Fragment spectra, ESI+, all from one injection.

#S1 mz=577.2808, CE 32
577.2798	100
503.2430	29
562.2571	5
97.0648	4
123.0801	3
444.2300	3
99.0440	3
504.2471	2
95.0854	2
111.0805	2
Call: C35H37N4O4+; most likely C35H36N4O4 as [M+H]+. No structure assigned. Estimated probability 0.92. Elutes at 1.9 min.
Peak assignments: 95.0854 C7H11+ | 97.0648 C6H9O+ | 99.0440 C5H7O2+ | 111.0805 C7H11O+ | 503.2430 C32H31N4O2+ (C3H6O2 lost) | 562.2571 C34H34N4O4+• | 577.2798 C35H37N4O4+ (precursor)
Chance of each structure for C35H36N4O4 [M+H]+: C=CC1=C(C)C2=NC1=CC1=NC(=CC3=NC(=CC4=NC(=C2)C(C)=C4CCC(=O)O)C(CCC(=O)OC)=C3C)C(CC)=C1C (in silico): 0.04 | C=CC1=C(C)c2cc3[nH]c(cc4nc(cc5[nH]c(cc1[n+]2[CH2-])c(C)c5C=C)C(C)=C4CCC(=O)O)c(CCC(=O)O)c3C: 0.03 | C=Cc1c(C)c2cc3[nH]c(cc4nc(cc5nc(cc1[nH]2)C(C)=C5CCC(=O)O)C(CCC(=O)OC)=C4C)c(C)c3C=C: 0.03 | not listed: 0.90

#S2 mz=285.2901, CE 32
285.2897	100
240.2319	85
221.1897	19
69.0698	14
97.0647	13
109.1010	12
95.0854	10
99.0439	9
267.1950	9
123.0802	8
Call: Ion formula C17H37N2O+; adduct and structure open. Estimated probability 0.94. Elutes at 2.0 min.
Peak assignments: 69.0698 C5H9+ | 95.0854 C7H11+ | 97.0647 C6H9O+ | 109.1010 C8H13+ | 240.2319 C15H30NO+ (C2H7N lost) | 285.2897 C17H37N2O+ (precursor)

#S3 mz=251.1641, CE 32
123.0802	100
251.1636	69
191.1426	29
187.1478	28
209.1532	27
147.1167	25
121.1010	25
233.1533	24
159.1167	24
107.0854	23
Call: Ion formula C15H23O3+; adduct and structure open. Estimated probability 1.00. Elutes at 1.9 min.
Peak assignments: 107.0854 C8H11+ | 147.1167 C11H15+ | 159.1167 C12H15+ (C3H8O3 lost) | 187.1478 C14H19+ (CH2O2 + H2O lost) | 191.1426 C13H19O+ (C2H4O2 lost) | 209.1532 C13H21O2+ (C2H2O lost) | 233.1533 C15H21O2+ (H2O lost) | 251.1636 C15H23O3+ (precursor)

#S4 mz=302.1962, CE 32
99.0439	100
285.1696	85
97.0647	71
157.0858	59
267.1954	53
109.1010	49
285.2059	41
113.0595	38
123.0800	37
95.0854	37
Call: Ion formula C15H28NO5+; adduct and structure open. Estimated probability 0.97. Elutes at 2.0 min.
Peak assignments: 95.0854 C7H11+ | 97.0647 C6H9O+ | 99.0439 C5H7O2+ | 109.1010 C8H13+ | 113.0595 C6H9O2+ | 157.0858 C8H13O3+ | 285.1696 C15H25O5+ (NH3 lost)

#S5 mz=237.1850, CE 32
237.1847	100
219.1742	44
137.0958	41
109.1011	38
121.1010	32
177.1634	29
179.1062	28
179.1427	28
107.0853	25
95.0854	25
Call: Ion formula C15H25O2+; adduct and structure open. Estimated probability 1.00. Elutes at 2.0 min.
Peak assignments: 95.0854 C7H11+ | 107.0853 C8H11+ | 109.1011 C8H13+ | 137.0958 C9H13O+ | 177.1634 C13H21+ (C2H4O2 lost) | 179.1062 C11H15O2+ (C4H10 lost) | 179.1427 C12H19O+ (C3H6O lost) | 219.1742 C15H23O+ (H2O lost) | 237.1847 C15H25O2+ (precursor)

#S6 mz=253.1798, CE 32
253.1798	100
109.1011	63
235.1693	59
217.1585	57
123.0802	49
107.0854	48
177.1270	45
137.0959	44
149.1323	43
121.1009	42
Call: Ion formula C15H25O3+; adduct and structure open. Estimated probability 1.00. Elutes at 2.0 min.
Peak assignments: 107.0854 C8H11+ | 109.1011 C8H13+ | 137.0959 C9H13O+ | 149.1323 C11H17+ | 177.1270 C12H17O+ (C3H8O2 lost) | 217.1585 C15H21O+ (2 H2O lost) | 235.1693 C15H23O2+ (H2O lost) | 253.1798 C15H25O3+ (precursor)

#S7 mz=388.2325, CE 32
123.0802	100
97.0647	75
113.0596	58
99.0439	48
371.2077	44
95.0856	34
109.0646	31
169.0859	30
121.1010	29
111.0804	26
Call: Ion formula probably C19H34NO7+. Estimated probability 0.80. Elutes at 1.8 min.
Peak assignments: 95.0856 C7H11+ | 97.0647 C6H9O+ | 99.0439 C5H7O2+ | 109.0646 C7H9O+ | 111.0804 C7H11O+ | 113.0596 C6H9O2+ | 169.0859 C9H13O3+ | 371.2077 C19H31O7+ (NH3 lost)

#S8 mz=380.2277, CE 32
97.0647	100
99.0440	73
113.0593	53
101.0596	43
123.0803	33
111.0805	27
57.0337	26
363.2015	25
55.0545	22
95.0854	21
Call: C17H34NO8+; most likely C17H30O8 as [M+NH4]+. No structure assigned. Estimated probability 0.96. Elutes at 1.8 min.
Peak assignments: 55.0545 C4H7+ | 57.0337 C3H5O+ | 95.0854 C7H11+ | 97.0647 C6H9O+ | 99.0440 C5H7O2+ | 101.0596 C5H9O2+ | 111.0805 C7H11O+ | 113.0593 C6H9O2+ | 363.2015 C17H31O8+ (NH3 lost)

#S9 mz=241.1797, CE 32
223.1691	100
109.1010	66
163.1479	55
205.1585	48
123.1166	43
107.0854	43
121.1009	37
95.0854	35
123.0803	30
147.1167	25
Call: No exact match. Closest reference: 7-methylidene-10-oxo-4-propan-2-ylundec-5-enoic acid, C=C(C=CC(CCC(=O)O)C(C)C)CCC(C)=O ([M+H]+ 253.1798), shifted by -12.0000 (-C). Ion C14H25O3+, neutral C14H24O3. The formula is firmer than the structure. Elutes at 1.9 min.
Peak assignments: 95.0854 C7H11+ | 107.0854 C8H11+ | 109.1010 C8H13+ | 147.1167 C11H15+ (C3H10O3 lost) | 163.1479 C12H19+ (C2H6O3 lost) | 205.1585 C14H21O+ (2 H2O lost) | 223.1691 C14H23O2+ (H2O lost)

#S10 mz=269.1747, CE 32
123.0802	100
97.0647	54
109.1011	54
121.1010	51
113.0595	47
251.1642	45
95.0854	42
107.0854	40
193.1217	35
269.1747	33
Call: Ion formula C15H25O4+; adduct and structure open. Estimated probability 1.00. Elutes at 1.9 min.
Peak assignments: 95.0854 C7H11+ | 97.0647 C6H9O+ | 107.0854 C8H11+ | 109.1011 C8H13+ | 113.0595 C6H9O2+ | 193.1217 C12H17O2+ (C3H8O2 lost) | 251.1642 C15H23O3+ (H2O lost) | 269.1747 C15H25O4+ (precursor)

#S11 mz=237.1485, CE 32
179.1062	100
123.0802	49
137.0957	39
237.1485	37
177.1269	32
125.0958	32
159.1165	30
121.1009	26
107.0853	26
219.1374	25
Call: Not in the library, but it fragments like Eremofortin B (C=C(C)C1CC2(C)C(=CC1=O)C1OC1C(O)C2C) offset by -12.0000 = -C. That gives C14H20O3 ([M+H]+). The scaffold is a hypothesis. Elutes at 1.9 min.
Peak assignments: 107.0853 C8H11+ | 125.0958 C8H13O+ | 137.0957 C9H13O+ | 159.1165 C12H15+ (C2H6O3 lost) | 177.1269 C12H17O+ (C2H4O2 lost) | 179.1062 C11H15O2+ (C3H6O lost) | 219.1374 C14H19O2+ (H2O lost) | 237.1485 C14H21O3+ (precursor)

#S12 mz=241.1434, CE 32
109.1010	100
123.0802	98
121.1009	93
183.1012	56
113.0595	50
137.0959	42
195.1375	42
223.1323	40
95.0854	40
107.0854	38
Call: Ion formula C13H21O4+; adduct and structure open. Estimated probability 0.99. Elutes at 1.8 min.
Peak assignments: 95.0854 C7H11+ | 107.0854 C8H11+ | 109.1010 C8H13+ | 113.0595 C6H9O2+ | 137.0959 C9H13O+ | 183.1012 C10H15O3+ (C3H6O lost) | 195.1375 C12H19O2+ (CH2O2 lost) | 223.1323 C13H19O3+ (H2O lost)

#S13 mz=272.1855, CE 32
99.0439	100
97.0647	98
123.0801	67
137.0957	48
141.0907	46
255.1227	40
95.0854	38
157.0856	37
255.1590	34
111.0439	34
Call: Ion formula C14H26NO4+; adduct and structure open. Estimated probability 1.00. Elutes at 1.9 min.
Peak assignments: 95.0854 C7H11+ | 97.0647 C6H9O+ | 99.0439 C5H7O2+ | 111.0439 C6H7O2+ | 137.0957 C9H13O+ | 141.0907 C8H13O2+ | 157.0856 C8H13O3+ | 255.1590 C14H23O4+ (NH3 lost)

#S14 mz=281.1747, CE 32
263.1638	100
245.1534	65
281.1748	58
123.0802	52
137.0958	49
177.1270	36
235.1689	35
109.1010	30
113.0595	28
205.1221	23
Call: Ion formula C16H25O4+; adduct and structure open. Estimated probability 1.00. Elutes at 1.8 min.
Peak assignments: 109.1010 C8H13+ | 113.0595 C6H9O2+ | 137.0958 C9H13O+ | 177.1270 C12H17O+ | 205.1221 C13H17O2+ (C3H8O2 lost) | 235.1689 C15H23O2+ (CH2O2 lost) | 245.1534 C16H21O2+ (2 H2O lost) | 263.1638 C16H23O3+ (H2O lost) | 281.1748 C16H25O4+ (precursor)

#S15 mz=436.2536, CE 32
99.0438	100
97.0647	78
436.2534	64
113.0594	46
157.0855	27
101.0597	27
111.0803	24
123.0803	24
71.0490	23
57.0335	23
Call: C20H38NO9+; most likely C20H34O9 as [M+NH4]+. No structure assigned. Estimated probability 0.94. Elutes at 2.0 min.
Peak assignments: 57.0335 C3H5O+ | 71.0490 C4H7O+ | 97.0647 C6H9O+ | 99.0438 C5H7O2+ | 101.0597 C5H9O2+ | 111.0803 C7H11O+ | 113.0594 C6H9O2+ | 157.0855 C8H13O3+ | 436.2534 C20H38NO9+ (precursor)

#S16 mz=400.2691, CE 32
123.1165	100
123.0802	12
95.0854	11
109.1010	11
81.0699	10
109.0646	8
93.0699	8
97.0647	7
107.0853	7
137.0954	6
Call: C21H38NO6+; most likely C21H34O6 as [M+NH4]+. No structure assigned. Estimated probability 0.97. Elutes at 2.0 min.
Peak assignments: 81.0699 C6H9+ | 93.0699 C7H9+ | 95.0854 C7H11+ | 97.0647 C6H9O+ | 107.0853 C8H11+ | 109.0646 C7H9O+ | 109.1010 C8H13+ | 137.0954 C9H13O+

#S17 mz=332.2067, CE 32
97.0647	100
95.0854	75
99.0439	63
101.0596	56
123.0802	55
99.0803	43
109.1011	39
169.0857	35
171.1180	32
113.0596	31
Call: Ion formula C16H30NO6+; adduct and structure open. Estimated probability 0.97. Elutes at 1.8 min.
Peak assignments: 95.0854 C7H11+ | 97.0647 C6H9O+ | 99.0439 C5H7O2+ | 99.0803 C6H11O+ | 101.0596 C5H9O2+ | 109.1011 C8H13+ | 113.0596 C6H9O2+ | 169.0857 C9H13O3+

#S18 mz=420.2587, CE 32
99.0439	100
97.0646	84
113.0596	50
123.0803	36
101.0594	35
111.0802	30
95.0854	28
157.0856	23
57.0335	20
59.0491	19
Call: C20H38NO8+; most likely C20H34O8 as [M+NH4]+. No structure assigned. Estimated probability 0.93. Elutes at 1.9 min.
Peak assignments: 57.0335 C3H5O+ | 59.0491 C3H7O+ | 95.0854 C7H11+ | 97.0646 C6H9O+ | 99.0439 C5H7O2+ | 101.0594 C5H9O2+ | 111.0802 C7H11O+ | 113.0596 C6H9O2+ | 157.0856 C8H13O3+

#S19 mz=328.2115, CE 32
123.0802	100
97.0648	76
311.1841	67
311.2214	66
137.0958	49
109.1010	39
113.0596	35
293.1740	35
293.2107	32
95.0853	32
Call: C17H30NO5+; most likely C17H26O5 as [M+NH4]+. No structure assigned. Estimated probability 0.77. Elutes at 1.9 min.
Peak assignments: 95.0853 C7H11+ | 97.0648 C6H9O+ | 109.1010 C8H13+ | 113.0596 C6H9O2+ | 137.0958 C9H13O+ | 293.1740 C17H25O4+ (H2O + NH3 lost) | 311.1841 C17H27O5+ (NH3 lost)

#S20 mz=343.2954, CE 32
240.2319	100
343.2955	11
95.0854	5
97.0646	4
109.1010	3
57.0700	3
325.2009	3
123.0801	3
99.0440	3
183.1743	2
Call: [M+H]+ of Lauramidopropyl betaine (C19H38N2O3); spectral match. CCCCCCCCCCCC(=O)NCCC[N+](C)(C)CC(=O)[O-] Chain, branch and double-bond positions are not determined. Elutes at 2.0 min.
Peak assignments: 57.0700 C4H9+ | 95.0854 C7H11+ | 109.1010 C8H13+ | 183.1743 C12H23O+ | 240.2319 C15H30NO+ | 343.2955 C19H39N2O3+ (precursor)

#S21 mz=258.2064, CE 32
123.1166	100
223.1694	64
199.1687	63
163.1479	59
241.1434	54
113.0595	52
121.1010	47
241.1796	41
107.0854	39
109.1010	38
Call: Ion formula C14H28NO3+; adduct and structure open. Estimated probability 1.00. Elutes at 1.8 min.
Peak assignments: 107.0854 C8H11+ | 109.1010 C8H13+ | 113.0595 C6H9O2+ | 163.1479 C12H19+ (C2H9NO3 lost) | 199.1687 C12H23O2+ (C2H5NO lost) | 223.1694 C14H23O2+ (H2O + NH3 lost) | 241.1796 C14H25O3+ (NH3 lost)

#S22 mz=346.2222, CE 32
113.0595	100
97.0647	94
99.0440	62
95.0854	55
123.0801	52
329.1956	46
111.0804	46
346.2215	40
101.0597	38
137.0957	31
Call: Ion formula C17H32NO6+; adduct and structure open. Estimated probability 0.95. Elutes at 1.9 min.
Peak assignments: 95.0854 C7H11+ | 97.0647 C6H9O+ | 99.0440 C5H7O2+ | 101.0597 C5H9O2+ | 111.0804 C7H11O+ | 113.0595 C6H9O2+ | 137.0957 C9H13O+ | 329.1956 C17H29O6+ (NH3 lost) | 346.2215 C17H32NO6+ (precursor)

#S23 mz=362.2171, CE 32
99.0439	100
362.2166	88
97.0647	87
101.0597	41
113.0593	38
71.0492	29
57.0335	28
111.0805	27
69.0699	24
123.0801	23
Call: C17H32NO7+; most likely C17H28O7 as [M+NH4]+. No structure assigned. Estimated probability 0.75. Elutes at 2.0 min.
Peak assignments: 57.0335 C3H5O+ | 69.0699 C5H9+ | 71.0492 C4H7O+ | 97.0647 C6H9O+ | 99.0439 C5H7O2+ | 101.0597 C5H9O2+ | 111.0805 C7H11O+ | 113.0593 C6H9O2+ | 362.2166 C17H32NO7+ (precursor)

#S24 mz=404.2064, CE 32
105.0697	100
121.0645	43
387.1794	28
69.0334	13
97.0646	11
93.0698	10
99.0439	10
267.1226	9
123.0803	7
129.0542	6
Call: C22H30NO6+; most likely C22H26O6 as [M+NH4]+. No structure assigned. Estimated probability 0.94. Elutes at 1.9 min.
Peak assignments: 69.0334 C4H5O+ | 93.0698 C7H9+ | 97.0646 C6H9O+ | 99.0439 C5H7O2+ | 105.0697 C8H9+ | 121.0645 C8H9O+ | 129.0542 C6H9O3+ | 267.1226 C14H19O5+ | 387.1794 C22H27O6+ (NH3 lost)
Chance of each structure for C22H26O6 [M+NH4]+: Cc1ccc(C2OC3COC(c4ccc(C)cc4)OC3C(C(O)CO)O2)cc1: 0.47 | Cc1cccc(C2OC3COC(c4cccc(C)c4)OC3C(C(O)CO)O2)c1: 0.06 | Cc1ccccc1C1OC2COC(c3ccccc3C)OC2C(C(O)CO)O1: 0.05 | Cc1ccc(C2OCC(C3OC(c4ccc(C)cc4)OC3C(O)CO)O2)cc1: 0.04 | not listed: 0.38

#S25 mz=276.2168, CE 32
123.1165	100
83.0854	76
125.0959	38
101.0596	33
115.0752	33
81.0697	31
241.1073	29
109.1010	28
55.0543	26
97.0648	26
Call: C14H30NO4+; most likely C14H26O4 as [M+NH4]+. No structure assigned. Estimated probability 0.91. Elutes at 1.9 min.
Peak assignments: 55.0543 C4H7+ | 81.0697 C6H9+ | 83.0854 C6H11+ | 97.0648 C6H9O+ | 101.0596 C5H9O2+ | 109.1010 C8H13+ | 115.0752 C6H11O2+ | 125.0959 C8H13O+

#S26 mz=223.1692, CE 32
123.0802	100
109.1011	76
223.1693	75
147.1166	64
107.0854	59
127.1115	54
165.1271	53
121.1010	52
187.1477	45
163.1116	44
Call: Ion formula C14H23O2+; adduct and structure open. Estimated probability 1.00. May be an in-source fragment of S21. Elutes at 1.8 min.
Peak assignments: 107.0854 C8H11+ | 109.1011 C8H13+ | 127.1115 C8H15O+ (C6H8O lost) | 147.1166 C11H15+ (C3H8O2 lost) | 163.1116 C11H15O+ (C3H8O lost) | 165.1271 C11H17O+ (C3H6O lost) | 187.1477 C14H19+ (2 H2O lost) | 223.1693 C14H23O2+ (precursor)

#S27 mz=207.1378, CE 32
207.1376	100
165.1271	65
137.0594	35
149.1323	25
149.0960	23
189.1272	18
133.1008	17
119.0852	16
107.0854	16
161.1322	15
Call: Ion formula C13H19O2+; adduct and structure open. Estimated probability 1.00. Elutes at 2.0 min.
Peak assignments: 107.0854 C8H11+ | 119.0852 C9H11+ (C4H8O2 lost) | 133.1008 C10H13+ (C3H6O2 lost) | 137.0594 C8H9O2+ (C5H10 lost) | 149.0960 C10H13O+ (C3H6O lost) | 149.1323 C11H17+ (C2H2O2 lost) | 161.1322 C12H17+ (CH2O2 lost) | 165.1271 C11H17O+ (C2H2O lost) | 189.1272 C13H17O+ (H2O lost) | 207.1376 C13H19O2+ (precursor)
Chance of each structure for C13H18O2 [M+H]+: 4-Oxo-b-ionone, CC(=O)C=CC1=C(C)C(=O)CCC1(C)C: 0.11 | 3,5,5-trimethyl-4-[(E)-3-oxobut-1-enyl]cyclohex-2-en-1-one, CC(=O)C=CC1C(C)=CC(=O)CC1(C)C: 0.06 | not listed: 0.83

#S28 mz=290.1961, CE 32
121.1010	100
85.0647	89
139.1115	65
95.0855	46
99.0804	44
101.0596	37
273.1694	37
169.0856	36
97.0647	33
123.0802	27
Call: C14H28NO5+; most likely C14H24O5 as [M+NH4]+. No structure assigned. Estimated probability 0.95. Elutes at 2.0 min.
Peak assignments: 85.0647 C5H9O+ | 95.0855 C7H11+ | 97.0647 C6H9O+ | 99.0804 C6H11O+ | 101.0596 C5H9O2+ | 139.1115 C9H15O+ | 273.1694 C14H25O5+ (NH3 lost)

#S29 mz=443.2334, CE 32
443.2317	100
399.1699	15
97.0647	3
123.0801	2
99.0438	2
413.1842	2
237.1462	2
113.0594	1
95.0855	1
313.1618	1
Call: Ion formula C28H31N2O3+; adduct and structure open. Estimated probability 1.00. Elutes at 1.9 min.
Peak assignments: 95.0855 C7H11+ | 97.0647 C6H9O+ | 99.0438 C5H7O2+ | 113.0594 C6H9O2+ | 399.1699 C25H23N2O3+ (C3H8 lost) | 413.1842 C26H25N2O3+ (C2H6 lost) | 443.2317 C28H31N2O3+ (precursor)

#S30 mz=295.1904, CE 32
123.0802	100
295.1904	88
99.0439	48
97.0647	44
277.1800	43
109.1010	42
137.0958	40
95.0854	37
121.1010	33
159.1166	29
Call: Ion formula C17H27O4+; adduct and structure open. Estimated probability 0.99. Elutes at 1.8 min.
Peak assignments: 95.0854 C7H11+ | 97.0647 C6H9O+ | 99.0439 C5H7O2+ | 109.1010 C8H13+ | 137.0958 C9H13O+ | 159.1166 C12H15+ | 277.1800 C17H25O3+ (H2O lost) | 295.1904 C17H27O4+ (precursor)

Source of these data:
Organism or sample type: Mus musculus
MS platform: Thermo Q Exactive HF hybrid Orbitrap
Material: liver
Medium: standard chow diet
Dataset: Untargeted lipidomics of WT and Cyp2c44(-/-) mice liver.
